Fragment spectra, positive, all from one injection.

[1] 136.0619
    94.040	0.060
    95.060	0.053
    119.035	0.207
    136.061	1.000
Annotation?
Ion formula C5H6N5+; adduct and structure open. Confidence 1.00. Retention time: 1.0 min.

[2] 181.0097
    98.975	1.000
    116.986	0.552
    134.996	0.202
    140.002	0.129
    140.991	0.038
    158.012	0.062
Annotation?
Not annotated. Retention time: 1.0 min.

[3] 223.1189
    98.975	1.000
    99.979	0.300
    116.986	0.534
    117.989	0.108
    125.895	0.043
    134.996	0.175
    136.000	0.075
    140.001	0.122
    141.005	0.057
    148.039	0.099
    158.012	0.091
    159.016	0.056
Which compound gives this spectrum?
Unassigned. Retention time: 1.0 min.

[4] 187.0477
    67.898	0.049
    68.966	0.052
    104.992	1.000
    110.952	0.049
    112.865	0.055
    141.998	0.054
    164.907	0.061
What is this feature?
Unknown. Retention time: 1.1 min.

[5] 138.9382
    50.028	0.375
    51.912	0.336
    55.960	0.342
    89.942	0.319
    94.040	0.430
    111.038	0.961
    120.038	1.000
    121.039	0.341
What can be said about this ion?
Unknown. Retention time: 1.1 min.

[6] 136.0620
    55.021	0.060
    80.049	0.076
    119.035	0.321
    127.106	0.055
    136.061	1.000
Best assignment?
Ion formula C5H6N5+; adduct and structure open. Confidence 1.00. Retention time: 1.2 min.

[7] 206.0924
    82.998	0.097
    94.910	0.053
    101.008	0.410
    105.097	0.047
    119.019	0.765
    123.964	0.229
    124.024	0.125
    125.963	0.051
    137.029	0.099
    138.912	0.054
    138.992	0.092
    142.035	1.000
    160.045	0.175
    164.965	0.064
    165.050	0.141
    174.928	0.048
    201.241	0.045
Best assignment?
No annotation. Retention time: 1.2 min.

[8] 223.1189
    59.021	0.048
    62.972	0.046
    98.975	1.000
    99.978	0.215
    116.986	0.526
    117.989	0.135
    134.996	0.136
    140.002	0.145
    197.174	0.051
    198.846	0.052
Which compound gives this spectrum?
Not annotated. Retention time: 1.3 min.

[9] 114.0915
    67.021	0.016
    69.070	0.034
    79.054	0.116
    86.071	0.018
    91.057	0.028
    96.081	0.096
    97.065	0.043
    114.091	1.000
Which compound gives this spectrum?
Ion formula C6H12NO+; adduct and structure open. Confidence 1.00. Retention time: 1.3 min.

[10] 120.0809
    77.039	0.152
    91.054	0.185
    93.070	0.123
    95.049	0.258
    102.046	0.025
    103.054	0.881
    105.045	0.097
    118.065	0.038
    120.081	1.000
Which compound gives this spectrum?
Ion formula C8H10N+; adduct and structure open. Confidence 1.00. Retention time: 1.3 min.

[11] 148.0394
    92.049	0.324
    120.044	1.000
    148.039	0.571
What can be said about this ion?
Ion C8H6NO2+, likely [M+H]+ of C8H5NO2; structure open. Confidence 0.98. Retention time: 1.3 min.
Chance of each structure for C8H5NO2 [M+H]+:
Indole-5,6-quinone, O=C1C=c2cc[nH]c2=CC1=O 30%
Isatin, O=C1C(O)=Nc2ccccc21 5%
none of these 65%

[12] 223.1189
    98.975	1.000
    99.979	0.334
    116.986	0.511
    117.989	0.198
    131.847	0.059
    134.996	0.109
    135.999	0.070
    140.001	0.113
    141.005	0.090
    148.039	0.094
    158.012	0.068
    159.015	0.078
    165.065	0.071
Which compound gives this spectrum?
Not annotated. Retention time: 1.3 min.

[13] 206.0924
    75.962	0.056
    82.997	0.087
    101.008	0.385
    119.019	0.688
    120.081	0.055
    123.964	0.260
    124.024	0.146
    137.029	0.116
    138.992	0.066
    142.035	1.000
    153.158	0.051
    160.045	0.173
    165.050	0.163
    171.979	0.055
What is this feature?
Not annotated. Retention time: 1.3 min.

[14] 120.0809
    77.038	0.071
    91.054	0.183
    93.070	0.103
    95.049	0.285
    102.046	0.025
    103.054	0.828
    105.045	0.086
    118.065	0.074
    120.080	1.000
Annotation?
Peaks explained: 103.054 C8H7+, 93.070 C7H9+, 91.054 C7H7+, 77.038 C6H5+. Ion formula C8H10N+; adduct and structure open. Confidence 1.00. Retention time: 1.5 min.

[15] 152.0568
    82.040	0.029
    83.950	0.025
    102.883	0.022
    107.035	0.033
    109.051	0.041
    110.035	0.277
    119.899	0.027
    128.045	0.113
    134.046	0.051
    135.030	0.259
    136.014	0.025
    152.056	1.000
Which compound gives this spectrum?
Level 2: guanine | C5H5N5O | [M+H]+ | Nc1nc(=O)c2[nH]cnc2[nH]1. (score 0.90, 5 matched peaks). Retention time: 1.6 min.

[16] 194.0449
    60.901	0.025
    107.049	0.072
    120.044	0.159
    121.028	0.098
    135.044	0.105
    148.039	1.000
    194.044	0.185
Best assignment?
Ion C9H8NO4+, likely [M+H]+ of C9H7NO4; structure open. Confidence 0.97. Retention time: 1.6 min.
Chance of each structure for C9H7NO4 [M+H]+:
5,6-Dihydroxy-1H-indole-2-carboxylic acid, O=C(O)c1cc2cc(O)c(O)cc2[nH]1 38%
none of these 62%

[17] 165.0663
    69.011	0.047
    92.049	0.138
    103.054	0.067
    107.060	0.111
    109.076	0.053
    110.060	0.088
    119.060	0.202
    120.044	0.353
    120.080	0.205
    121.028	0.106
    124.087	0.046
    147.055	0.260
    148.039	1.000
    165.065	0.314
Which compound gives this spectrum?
Ion C8H9N2O2+, likely [M+H]+ of C8H8N2O2; structure open. Confidence 0.87. Retention time: 1.6 min.

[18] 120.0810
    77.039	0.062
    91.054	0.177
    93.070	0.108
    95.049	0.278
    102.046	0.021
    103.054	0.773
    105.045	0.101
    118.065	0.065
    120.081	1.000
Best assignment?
Main product ions: 103.054 C8H7+, 93.070 C7H9+, 91.054 C7H7+. Ion formula C8H10N+; adduct and structure open. Confidence 1.00. Retention time: 1.6 min.

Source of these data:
Acquired on: Thermo Fusion
Material: metabolite standards
Method: positive ion mode
Run type: standard
Study: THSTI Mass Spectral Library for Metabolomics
Tags: metabolomics, standards
